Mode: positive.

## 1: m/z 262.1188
69.0705:11[C5H9+] 86.0969:8[C5H12N+] 97.0652:3[C6H9O+] 129.0913:2 142.0500:2 148.0506:2[C7H6N3O+] 149.0347:6[C7H5N2O2+] 170.0449:1 172.1333:5 173.1075:4[C11H13N2+ (loss of C2H3NO3)] 174.0664:2[C9H8N3O+ (loss of C4H8O2)] 199.0867:3[C12H11N2O+ (loss of CH5NO2)] 200.1282:5 202.0612:11[C10H8N3O2+ (loss of C3H8O)] 216.1136:4[C12H14N3O+ (loss of CH2O2)] 217.0973:38[C12H13N2O2+ (loss of CH3NO)] 220.0717:22[C10H10N3O3+ (loss of C3H6)] 234.1239:17[C12H16N3O2+ (loss of CO)] 244.1077:1 262.1187:100[C13H16N3O3+ (precursor)]
Assignment: C13H15N3O3, seen as [M+H]+. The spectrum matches Imazapyr, C(=O)(O)c1cccnc1C1=NC(C)(C(C)C)C(=O)N1 (MSI level 2). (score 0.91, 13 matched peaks). RT 4.0 min.

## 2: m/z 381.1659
84.0450:7[C4H6NO+] 86.0971:11[C5H12N+] 159.0806:6[C11H11O+] 173.0962:10[C12H13O+] 182.0816:7[C9H12NO3+] 187.0757:7[C12H11O2+] 187.1447:12[C9H19N2O2+] 201.0917:9[C13H13O2+] 205.1224:8[C13H17O2+] 215.1070:7[C14H15O2+] 229.0853:8 231.1000:8 257.0805:8 257.1181:7[C16H17O3+] 261.1146:7 271.0980:7[C16H15O4+] 275.0973:6 289.1126:7 303.0848:10 303.1337:11 307.1264:8 317.1067:9 317.1443:7 321.1022:7 321.1463:7[C16H21N2O5+ (loss of C2H4O2)] 331.0898:6 331.1305:11[C17H19N2O5+ (loss of CH6O2)] 335.1196:9 335.1592:10 345.1406:8 349.1000:14 349.1400:31[C17H21N2O6+ (loss of CH4O)] 363.1131:15 363.1543:30 364.1409:9[C18H22NO7+ (loss of NH3)] 381.1649:100[C18H25N2O7+ (precursor)]
Assignment: Composition C18H25N2O7+; not identified further. Another ion of the same compound would help confirm this. RT 3.9 min.

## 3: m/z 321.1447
108.0448:17[C6H6NO+] 122.0603:5[C7H8NO+] 138.0551:8[C7H8NO2+] 140.0708:17[C7H10NO2+] 145.1014:4[C11H13+] 150.0552:9[C8H8NO2+] 159.0807:5[C11H11O+] 171.0811:4[C12H11O+] 173.0965:6[C12H13O+] 182.0816:38[C9H12NO3+] 187.0746:5 187.1113:4 189.0905:5 194.0816:4[C10H12NO3+] 201.0901:6 215.0691:4 215.1054:7 229.1221:4[C15H17O2+ (loss of CH4N2O3)] 232.0963:3 243.0638:4 243.1038:5 244.0963:3 257.1153:4 261.0795:4 261.1220:12 271.1060:4 275.0935:4 275.1281:5 276.1228:4 289.1178:24 289.1534:5 303.0915:3 303.1315:16 303.1675:4 304.1181:6[C16H18NO5+ (loss of NH3)] 321.1441:100[C16H21N2O5+ (precursor)]
Assignment: Composition C16H21N2O5+; not identified further. RT 4.0 min.

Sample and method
Source given for the study: dissolved organic matter
Mass spectrometer: Q Exactive Plus
Preparation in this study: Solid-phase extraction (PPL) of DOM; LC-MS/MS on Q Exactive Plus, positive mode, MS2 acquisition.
Sample: material: dissolved organic matter, PPL extract
Title: NIOZ data for DOM interlaboratory study
